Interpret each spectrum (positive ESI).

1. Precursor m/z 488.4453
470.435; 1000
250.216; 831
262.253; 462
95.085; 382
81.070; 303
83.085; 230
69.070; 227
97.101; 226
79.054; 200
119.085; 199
Ion formula C32H58NO2+; adduct and structure open. Retention 21.3 min.
Peak assignments: 69.070 = C5H9+; 79.054 = C6H7+; 81.070 = C6H9+; 83.085 = C6H11+; 95.085 = C7H11+; 97.101 = C7H13+; 119.085 = C9H11+; 250.216 = C16H28NO+; 262.253 = C18H32N+; 470.435 = C32H56NO+ loss of H2O

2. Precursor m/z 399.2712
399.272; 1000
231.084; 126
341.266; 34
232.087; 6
C20H40NaO6+; most likely C20H40O6 as [M+Na]+. No structure assigned. Likely class: Carboxylic acids and derivatives. Retention 19.2 min.
Chance of each structure for C20H40O6 [M+Na]+: 2-[2-[2-(2-dodecoxyethoxy)ethoxy]ethoxy]acetic acid, CCCCCCCCCCCCOCCOCCOCCOCC(=O)O (12%); something else (88%)
Peak assignments: 231.084 = C8H16NaO6+; 341.266 = C18H38NaO4+ loss of C2H2O2; 399.272 = precursor

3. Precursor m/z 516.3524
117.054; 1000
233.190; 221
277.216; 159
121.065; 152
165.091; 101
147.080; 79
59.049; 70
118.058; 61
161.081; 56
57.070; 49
C27H50NO8+; most likely C27H46O8 as [M+NH4]+. No structure assigned. Likely class: Benzene and substituted derivatives. Retention 19.7 min.
Chance of each structure for C27H46O8 [M+NH4]+: COC(=O)COCCOCCOCCOCCOCCOc1ccc(C(C)(C)CC(C)(C)C)cc1 (in silico) (23%); something else (77%)
Peak assignments: 57.070 = C4H9+; 59.049 = C3H7O+; 117.054 = C5H9O3+; 121.065 = C8H9O+; 147.080 = C10H11O+; 161.081 = C7H13O4+; 165.091 = C10H13O2+; 233.190 = C16H25O+; 277.216 = C18H29O2+

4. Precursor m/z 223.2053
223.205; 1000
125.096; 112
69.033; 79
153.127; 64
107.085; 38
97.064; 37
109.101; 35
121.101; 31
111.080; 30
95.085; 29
C15H27O+; most likely C15H26O as [M+H]+. No structure assigned. Retention 19.8 min.
Chance of each structure for C15H26O [M+H]+: 3-heptyl-5,5-dimethylcyclohex-2-en-1-one, CCCCCCCC1=CC(=O)CC(C)(C)C1 (43%); something else (57%)
Peak assignments: 69.033 = C4H5O+; 95.085 = C7H11+; 97.064 = C6H9O+; 107.085 = C8H11+; 109.101 = C8H13+; 111.080 = C7H11O+; 121.101 = C9H13+; 125.096 = C8H13O+ loss of C7H14; 153.127 = C10H17O+ loss of C5H10; 223.205 = precursor

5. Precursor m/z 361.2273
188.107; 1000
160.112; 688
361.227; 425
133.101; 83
C24H29N2O+; most likely C24H28N2O as [M+H]+. No structure assigned. Retention 19.4 min.
Chance of each structure for C24H28N2O [M+H]+: CN1C(=CC2C(=O)C(C)(C)c3ccccc3N2C)C(C)(C)c2ccccc21 (26%); CN1C2=CC3(OC2C(C)(C)c2ccccc21)N(C)c1ccccc1C3(C)C (11%); CN(C)c1ccc(C=C2CCCC(=Cc3ccc(N(C)C)cc3)C2=O)cc1 (5%); something else (58%)
Peak assignments: 133.101 = C10H13+; 160.112 = C11H14N+; 188.107 = C12H14NO+; 361.227 = precursor

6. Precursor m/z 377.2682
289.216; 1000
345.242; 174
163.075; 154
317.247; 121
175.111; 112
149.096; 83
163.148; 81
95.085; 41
Ion formula C23H37O4+; adduct and structure open. Retention 21.2 min.
Peak assignments: 95.085 = C7H11+; 149.096 = C10H13O+; 163.075 = C10H11O2+; 163.148 = C12H19+; 175.111 = C12H15O+; 289.216 = C19H29O2+ loss of C4H8O2; 317.247 = C21H33O2+ loss of C2H4O2; 345.242 = C22H33O3+ loss of CH4O

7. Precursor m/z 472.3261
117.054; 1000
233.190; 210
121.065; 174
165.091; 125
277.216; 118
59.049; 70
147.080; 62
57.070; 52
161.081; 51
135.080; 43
C25H46NO7+; most likely C25H42O7 as [M+NH4]+. No structure assigned. Likely class: Benzene and substituted derivatives. Retention 19.8 min.
Chance of each structure for C25H42O7 [M+NH4]+: COC(=O)COCCOCCOCCOCCOc1ccc(C(C)(C)CC(C)(C)C)cc1 (in silico) (21%); CCCCCCCCc1ccc(OCCOCCOCCOCCOCC(=O)OC)cc1 (4%); something else (75%)
Peak assignments: 57.070 = C4H9+; 59.049 = C3H7O+; 117.054 = C5H9O3+; 121.065 = C8H9O+; 135.080 = C9H11O+; 147.080 = C10H11O+; 161.081 = C7H13O4+; 165.091 = C10H13O2+; 233.190 = C16H25O+; 277.216 = C18H29O2+

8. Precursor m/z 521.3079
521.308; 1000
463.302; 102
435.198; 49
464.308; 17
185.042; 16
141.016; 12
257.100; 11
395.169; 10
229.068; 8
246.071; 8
C27H46NaO8+; most likely C27H46O8 as [M+Na]+. No structure assigned. Likely class: Benzene and substituted derivatives. Retention 19.5 min.
Peak assignments: 141.016 = C4H6NaO4+; 185.042 = C6H10NaO5+; 229.068 = C8H14NaO6+; 257.100 = C10H18NaO6+; 435.198 = C21H32NaO8+ loss of C6H14; 463.302 = C25H44NaO6+ loss of C2H2O2; 521.308 = precursor

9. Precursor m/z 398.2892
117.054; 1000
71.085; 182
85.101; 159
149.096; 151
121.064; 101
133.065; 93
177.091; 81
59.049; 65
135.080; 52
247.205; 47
Ion formula C22H40NO5+; adduct and structure open. Likely class: Phenol ethers. Retention 20.5 min.
Peak assignments: 59.049 = C3H7O+; 71.085 = C5H11+; 85.101 = C6H13+; 117.054 = C5H9O3+; 121.064 = C8H9O+; 133.065 = C9H9O+; 135.080 = C9H11O+; 149.096 = C10H13O+; 177.091 = C11H13O2+; 247.205 = C17H27O+

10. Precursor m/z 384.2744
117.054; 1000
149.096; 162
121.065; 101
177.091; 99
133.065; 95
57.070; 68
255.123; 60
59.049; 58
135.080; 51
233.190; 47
Ion formula C21H38NO5+; adduct and structure open. Likely class: Benzene and substituted derivatives. Retention 19.9 min.
Peak assignments: 57.070 = C4H9+; 59.049 = C3H7O+; 117.054 = C5H9O3+; 121.065 = C8H9O+; 133.065 = C9H9O+; 135.080 = C9H11O+; 149.096 = C10H13O+; 177.091 = C11H13O2+; 233.190 = C16H25O+; 255.123 = C13H19O5+

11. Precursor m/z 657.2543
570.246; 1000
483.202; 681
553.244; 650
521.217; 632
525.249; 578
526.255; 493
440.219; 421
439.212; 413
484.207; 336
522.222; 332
C35H37N4O9+; most likely C35H36N4O9 as [M+H]+. No structure assigned. Likely class: Tetrapyrroles and derivatives. Retention 19.7 min.
Peak assignments: 522.222 = C28H32N3O7+; 526.255 = C31H34N4O4+•

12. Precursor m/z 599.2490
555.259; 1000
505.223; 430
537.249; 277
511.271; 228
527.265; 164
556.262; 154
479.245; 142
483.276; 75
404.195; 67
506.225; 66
C33H35N4O7+; most likely C33H34N4O7 as [M+H]+. No structure assigned. Likely class: Tetrapyrroles and derivatives. Retention 19.3 min.
Peak assignments: 404.195 = C24H26N3O3+; 483.276 = C30H35N4O2+; 511.271 = C31H35N4O3+ loss of C2O4; 527.265 = C31H35N4O4+ loss of C2O3; 537.249 = C32H33N4O4+ loss of CH2O3; 555.259 = C32H35N4O5+ loss of CO2

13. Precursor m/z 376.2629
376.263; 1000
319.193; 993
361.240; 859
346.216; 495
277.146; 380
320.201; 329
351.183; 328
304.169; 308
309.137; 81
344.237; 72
Ion formula C26H34NO+; adduct and structure open. Retention 21.0 min.
Peak assignments: 277.146 = C19H19NO+•; 304.169 = C21H22NO+ loss of C5H12; 319.193 = C22H25NO+•; 320.201 = C22H26NO+ loss of C4H8; 344.237 = C25H30N+ loss of CH4O; 346.216 = C24H28NO+ loss of C2H6; 361.240 = C25H31NO+•; 376.263 = precursor

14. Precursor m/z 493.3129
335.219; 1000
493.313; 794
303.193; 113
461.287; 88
C26H46NaO7+; most likely C26H46O7 as [M+Na]+. No structure assigned. Retention 19.7 min.
Peak assignments: 303.193 = C17H28NaO3+; 335.219 = C18H32NaO4+; 461.287 = C25H42NaO6+ loss of CH4O; 493.313 = precursor

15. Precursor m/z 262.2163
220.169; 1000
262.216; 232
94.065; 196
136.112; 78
Ion formula C17H28NO+; adduct and structure open. Retention 19.4 min.
Peak assignments: 94.065 = C6H8N+; 136.112 = C9H14N+; 220.169 = C14H22NO+ loss of C3H6; 262.216 = precursor

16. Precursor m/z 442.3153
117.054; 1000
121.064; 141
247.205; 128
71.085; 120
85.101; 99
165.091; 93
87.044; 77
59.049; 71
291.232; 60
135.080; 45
C24H44NO6+; most likely C24H40O6 as [M+NH4]+. No structure assigned. Likely class: Phenol ethers. Retention 20.4 min.
Chance of each structure for C24H40O6 [M+NH4]+: CCCCCCCCCc1ccc(OCCOCCOCCOCC(=O)OC)cc1 (43%); CCCCCCC(C)(C)c1ccc(OCCOCCOCCOCC(=O)OC)cc1 (in silico) (4%); something else (53%)
Peak assignments: 59.049 = C3H7O+; 71.085 = C5H11+; 85.101 = C6H13+; 87.044 = C4H7O2+; 117.054 = C5H9O3+; 121.064 = C8H9O+; 135.080 = C9H11O+; 165.091 = C10H13O2+; 247.205 = C17H27O+; 291.232 = C19H31O2+

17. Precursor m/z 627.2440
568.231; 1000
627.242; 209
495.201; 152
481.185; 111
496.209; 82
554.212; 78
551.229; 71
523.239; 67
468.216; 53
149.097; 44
Formula only (level 4): C33H29F3N8O2, [M+H]+. Retention 19.3 min.
Peak assignments: 468.216 = C31H26N5+; 481.185 = C26H24F3N4O2+; 495.201 = C27H26F3N4O2+; 523.239 = C31H29F2N6+; 551.229 = C30H28FN8O2+ loss of C3H2F2; 554.212 = C30H26F2N7O2+ loss of C3H4FN; 627.242 = precursor

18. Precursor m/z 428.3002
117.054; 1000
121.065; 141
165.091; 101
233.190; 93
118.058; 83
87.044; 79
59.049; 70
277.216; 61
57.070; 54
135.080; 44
C23H42NO6+; most likely C23H38O6 as [M+NH4]+. No structure assigned. Likely class: Benzene and substituted derivatives. Retention 19.8 min.
Chance of each structure for C23H38O6 [M+NH4]+: COC(=O)COCCOCCOCCOc1ccc(C(C)(C)CC(C)(C)C)cc1 (in silico) (17%); something else (83%)
Peak assignments: 57.070 = C4H9+; 59.049 = C3H7O+; 87.044 = C4H7O2+; 117.054 = C5H9O3+; 121.065 = C8H9O+; 135.080 = C9H11O+; 165.091 = C10H13O2+; 233.190 = C16H25O+; 277.216 = C18H29O2+

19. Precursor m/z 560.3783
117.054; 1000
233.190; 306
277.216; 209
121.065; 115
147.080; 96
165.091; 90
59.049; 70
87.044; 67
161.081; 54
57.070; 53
C29H54NO9+; most likely C29H50O9 as [M+NH4]+. No structure assigned. Likely class: Benzene and substituted derivatives. Retention 19.7 min.
Chance of each structure for C29H50O9 [M+NH4]+: COC(=O)COCCOCCOCCOCCOCCOCCOc1ccc(C(C)(C)CC(C)(C)C)cc1 (in silico) (22%); CCCCCCCCc1ccc(OCCOCCOCCOCCOCCOCCOCC(=O)OC)cc1 (4%); something else (74%)
Peak assignments: 57.070 = C4H9+; 59.049 = C3H7O+; 87.044 = C4H7O2+; 117.054 = C5H9O3+; 121.065 = C8H9O+; 147.080 = C10H11O+; 161.081 = C7H13O4+; 165.091 = C10H13O2+; 233.190 = C16H25O+; 277.216 = C18H29O2+

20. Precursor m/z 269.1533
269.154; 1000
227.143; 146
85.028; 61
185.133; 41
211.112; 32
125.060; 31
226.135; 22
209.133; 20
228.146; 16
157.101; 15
Ion formula C18H21O2+; adduct and structure open. Retention 18.9 min.
Peak assignments: 85.028 = C4H5O2+; 125.060 = C7H9O2+; 157.101 = C12H13+; 185.133 = C14H17+ loss of C4H4O2; 209.133 = C16H17+ loss of C2H4O2; 211.112 = C15H15O+ loss of C3H6O; 226.135 = C16H18O+•; 227.143 = C16H19O+ loss of C2H2O; 269.154 = precursor

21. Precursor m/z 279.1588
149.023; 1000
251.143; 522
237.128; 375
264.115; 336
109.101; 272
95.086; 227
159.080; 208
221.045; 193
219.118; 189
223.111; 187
Ion formula C16H23O4+; adduct and structure open. Retention 19.3 min.
Peak assignments: 95.086 = C7H11+; 109.101 = C8H13+; 149.023 = C8H5O3+; 159.080 = C11H11O+

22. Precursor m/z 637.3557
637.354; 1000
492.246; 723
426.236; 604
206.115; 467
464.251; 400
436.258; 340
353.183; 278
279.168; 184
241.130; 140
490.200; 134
C33H50N4NaO7+; most likely C33H50N4O7 as [M+Na]+. No structure assigned. Retention 19.0 min.
Peak assignments: 206.115 = C10H17NNaO2+; 279.168 = C13H24N2NaO3+; 426.236 = C22H33N3NaO4+; 436.258 = C26H34N3O3+; 464.251 = C25H35N3NaO4+; 492.246 = C26H35N3NaO5+; 637.354 = precursor

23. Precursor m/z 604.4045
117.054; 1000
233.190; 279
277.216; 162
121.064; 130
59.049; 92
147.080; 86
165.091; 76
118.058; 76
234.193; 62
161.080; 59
C31H58NO10+; most likely C31H54O10 as [M+NH4]+. No structure assigned. Retention 19.6 min.
Chance of each structure for C31H54O10 [M+NH4]+: COC(=O)COCCOCCOCCOCCOCCOCCOCCOc1ccc(C(C)(C)CC(C)(C)C)cc1 (in silico) (17%); CCCCCCCCc1ccc(OCCOCCOCCOCCOCCOCCOCCOCC(=O)OC)cc1 (10%); something else (73%)
Peak assignments: 59.049 = C3H7O+; 117.054 = C5H9O3+; 121.064 = C8H9O+; 147.080 = C10H11O+; 161.080 = C7H13O4+; 165.091 = C10H13O2+; 233.190 = C16H25O+; 277.216 = C18H29O2+

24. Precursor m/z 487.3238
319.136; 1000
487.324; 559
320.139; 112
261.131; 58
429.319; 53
C24H48NaO8+; most likely C24H48O8 as [M+Na]+. No structure assigned. Retention 19.2 min.
Chance of each structure for C24H48O8 [M+Na]+: 3,6,9,12,15,18-Hexaoxatriacontanoic acid, CCCCCCCCCCCCOCCOCCOCCOCCOCCOCC(=O)O (12%); CCCCCCCCCCCCOC(=O)COCCOCCOCCOCCOCCO (in silico) (5%); something else (83%)
Peak assignments: 261.131 = C10H22NaO6+; 319.136 = C12H24NaO8+; 429.319 = C22H46NaO6+ loss of C2H2O2; 487.324 = precursor

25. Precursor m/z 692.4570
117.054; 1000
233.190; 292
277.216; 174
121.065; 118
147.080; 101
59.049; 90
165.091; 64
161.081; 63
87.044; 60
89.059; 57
C35H66NO12+; most likely C35H62O12 as [M+NH4]+. No structure assigned. Likely class: Benzene and substituted derivatives. Retention 19.5 min.
Chance of each structure for C35H62O12 [M+NH4]+: COC(=O)COCCOCCOCCOCCOCCOCCOCCOCCOCCOc1ccc(C(C)(C)CC(C)(C)C)cc1 (in silico) (20%); CCCCCCCCc1ccc(OCCOCCOCCOCCOCCOCCOCCOCCOCCOCC(=O)OC)cc1 (6%); something else (74%)
Peak assignments: 59.049 = C3H7O+; 87.044 = C4H7O2+; 89.059 = C4H9O2+; 117.054 = C5H9O3+; 121.065 = C8H9O+; 147.080 = C10H11O+; 161.081 = C7H13O4+; 165.091 = C10H13O2+; 233.190 = C16H25O+; 277.216 = C18H29O2+

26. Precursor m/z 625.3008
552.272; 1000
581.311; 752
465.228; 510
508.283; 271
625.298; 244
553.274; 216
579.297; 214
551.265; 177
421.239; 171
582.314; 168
C36H41N4O6+; most likely C36H40N4O6 as [M+H]+. No structure assigned. Likely class: Tetrapyrroles and derivatives. Retention 20.1 min.
Chance of each structure for C36H40N4O6 [M+H]+: C=Cc1c(C)c2cc3nc(c(CC(=O)OC)c4nc(cc5[nH]c(cc1[nH]2)c(C)c5CC)C(C)=C4C(=O)O)C(CCC(=O)OC)C3C (22%); something else (78%)
Peak assignments: 421.239 = C28H29N4+; 508.283 = C34H38NO3+; 551.265 = C33H35N4O4+ loss of C3H6O2; 579.297 = C35H39N4O4+ loss of CH2O2; 581.311 = C35H41N4O4+ loss of CO2; 625.298 = precursor

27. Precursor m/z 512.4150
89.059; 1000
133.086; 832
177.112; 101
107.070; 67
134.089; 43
C26H58NO8+; most likely C26H54O8 as [M+NH4]+. No structure assigned. Likely class: Organooxygen compounds. Retention 19.2 min.
Chance of each structure for C26H54O8 [M+NH4]+: Dodecylheptaglycol, CCCCCCCCCCCCOCCOCCOCCOCCOCCOCCOCCO (32%); CCCCCCCCCCC(C)OCCOCCOCCOCCOCCOCCOCCO (in silico) (4%); something else (64%)
Peak assignments: 89.059 = C4H9O2+; 107.070 = C4H11O3+; 133.086 = C6H13O3+; 177.112 = C8H17O4+

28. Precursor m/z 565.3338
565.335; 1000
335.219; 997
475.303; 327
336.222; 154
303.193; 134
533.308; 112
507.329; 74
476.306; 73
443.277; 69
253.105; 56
C29H50NaO9+; most likely C29H50O9 as [M+Na]+. No structure assigned. Retention 19.4 min.
Peak assignments: 253.105 = C11H18NaO5+; 303.193 = C17H28NaO3+; 335.219 = C18H32NaO4+; 475.303 = C26H44NaO6+ loss of C3H6O3; 533.308 = C28H46NaO8+ loss of CH4O; 565.335 = precursor

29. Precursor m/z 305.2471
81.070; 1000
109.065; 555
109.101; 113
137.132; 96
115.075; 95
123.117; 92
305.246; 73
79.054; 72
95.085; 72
Ion formula C20H33O2+; adduct and structure open. Retention 19.8 min.
Peak assignments: 79.054 = C6H7+; 81.070 = C6H9+; 95.085 = C7H11+; 109.065 = C7H9O+; 109.101 = C8H13+; 115.075 = C6H11O2+; 123.117 = C9H15+; 137.132 = C10H17+; 305.246 = precursor

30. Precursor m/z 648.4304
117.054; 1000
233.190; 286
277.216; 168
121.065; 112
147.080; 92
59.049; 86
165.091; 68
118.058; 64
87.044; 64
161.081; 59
C33H62NO11+; most likely C33H58O11 as [M+NH4]+. No structure assigned. Likely class: Benzene and substituted derivatives. Retention 19.6 min.
Chance of each structure for C33H58O11 [M+NH4]+: COC(=O)COCCOCCOCCOCCOCCOCCOCCOCCOc1ccc(C(C)(C)CC(C)(C)C)cc1 (in silico) (19%); CCCCCCCCc1ccc(OCCOCCOCCOCCOCCOCCOCCOCCOCC(=O)OC)cc1 (4%); something else (77%)
Peak assignments: 59.049 = C3H7O+; 87.044 = C4H7O2+; 117.054 = C5H9O3+; 121.065 = C8H9O+; 147.080 = C10H11O+; 161.081 = C7H13O4+; 165.091 = C10H13O2+; 233.190 = C16H25O+; 277.216 = C18H29O2+

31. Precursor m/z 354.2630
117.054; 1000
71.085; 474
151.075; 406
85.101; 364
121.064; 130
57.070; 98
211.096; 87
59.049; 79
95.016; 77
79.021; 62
C20H36NO4+; most likely C20H32O4 as [M+NH4]+. No structure assigned. Retention 20.5 min.
Peak assignments: 57.070 = C4H9+; 59.049 = C3H7O+; 71.085 = C5H11+; 85.101 = C6H13+; 117.054 = C5H9O3+; 121.064 = C8H9O+; 151.075 = C9H11O2+; 211.096 = C11H15O4+

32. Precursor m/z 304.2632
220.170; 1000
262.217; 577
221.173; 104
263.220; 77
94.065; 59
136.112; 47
C20H34NO+; most likely C20H33NO as [M+H]+. No structure assigned. Likely class: Benzene and substituted derivatives. Retention 19.4 min.
Chance of each structure for C20H33NO [M+H]+: CCCCCCCC(=O)Nc1c(C(C)C)cccc1C(C)C (in silico) (16%); something else (84%)
Peak assignments: 94.065 = C6H8N+; 136.112 = C9H14N+; 220.170 = C14H22NO+ loss of C6H12; 262.217 = C17H28NO+ loss of C3H6

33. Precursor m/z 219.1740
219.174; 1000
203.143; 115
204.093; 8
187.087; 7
Ion formula C15H23O+; adduct and structure open. Retention 19.2 min.
Peak assignments: 203.143 = C14H19O+ loss of CH4; 219.174 = precursor

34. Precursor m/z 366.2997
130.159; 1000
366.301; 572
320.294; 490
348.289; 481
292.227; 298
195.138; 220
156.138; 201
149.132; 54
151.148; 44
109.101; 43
C22H40NO3+; most likely C22H39NO3 as [M+H]+. No structure assigned. Retention 19.7 min.
Peak assignments: 109.101 = C8H13+; 130.159 = C8H20N+; 149.132 = C11H17+; 151.148 = C11H19+; 156.138 = C9H18NO+; 195.138 = C12H19O2+; 292.227 = C18H30NO2+ loss of C4H10O; 320.294 = C21H38NO+ loss of CH2O2; 348.289 = C22H38NO2+ loss of H2O; 366.301 = precursor

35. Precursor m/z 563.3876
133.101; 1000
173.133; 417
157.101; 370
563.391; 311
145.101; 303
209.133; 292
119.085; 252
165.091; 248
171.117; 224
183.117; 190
C40H51O2+; most likely C40H50O2 as [M+H]+. No structure assigned. Retention 19.4 min.
Peak assignments: 119.085 = C9H11+; 133.101 = C10H13+; 145.101 = C11H13+; 157.101 = C12H13+; 165.091 = C10H13O2+; 171.117 = C13H15+; 173.133 = C13H17+; 183.117 = C14H15+; 209.133 = C16H17+; 563.391 = precursor

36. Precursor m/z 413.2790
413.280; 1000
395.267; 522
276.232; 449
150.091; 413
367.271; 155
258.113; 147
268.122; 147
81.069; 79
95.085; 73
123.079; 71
C25H37N2O3+; most likely C25H36N2O3 as [M+H]+. No structure assigned. Retention 20.5 min.
Peak assignments: 81.069 = C6H9+; 95.085 = C7H11+; 123.079 = C8H11O+; 150.091 = C9H12NO+; 276.232 = C18H30NO+; 395.267 = C25H35N2O2+ loss of H2O; 413.280 = precursor

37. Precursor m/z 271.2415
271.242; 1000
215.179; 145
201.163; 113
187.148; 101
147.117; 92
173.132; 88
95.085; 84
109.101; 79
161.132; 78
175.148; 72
Ion formula C20H31+; adduct and structure open. Retention 20.1 min.
Peak assignments: 95.085 = C7H11+; 109.101 = C8H13+; 147.117 = C11H15+; 161.132 = C12H17+; 173.132 = C13H17+ loss of C7H14; 175.148 = C13H19+ loss of C7H12; 187.148 = C14H19+ loss of C6H12; 201.163 = C15H21+ loss of C5H10; 215.179 = C16H23+ loss of C4H8; 271.242 = precursor

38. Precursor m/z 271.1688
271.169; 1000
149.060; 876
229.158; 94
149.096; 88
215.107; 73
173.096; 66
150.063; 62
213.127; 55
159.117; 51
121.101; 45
Ion formula C18H23O2+; adduct and structure open. Retention 19.6 min.
Peak assignments: 121.101 = C9H13+; 149.060 = C9H9O2+; 149.096 = C10H13O+; 159.117 = C12H15+; 173.096 = C12H13O+ loss of C6H10O; 213.127 = C15H17O+ loss of C3H6O; 215.107 = C14H15O2+ loss of C4H8; 229.158 = C16H21O+ loss of C2H2O; 271.169 = precursor

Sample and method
Source given for the study: environmental samples
Acquired on: Q Exactive
Preparation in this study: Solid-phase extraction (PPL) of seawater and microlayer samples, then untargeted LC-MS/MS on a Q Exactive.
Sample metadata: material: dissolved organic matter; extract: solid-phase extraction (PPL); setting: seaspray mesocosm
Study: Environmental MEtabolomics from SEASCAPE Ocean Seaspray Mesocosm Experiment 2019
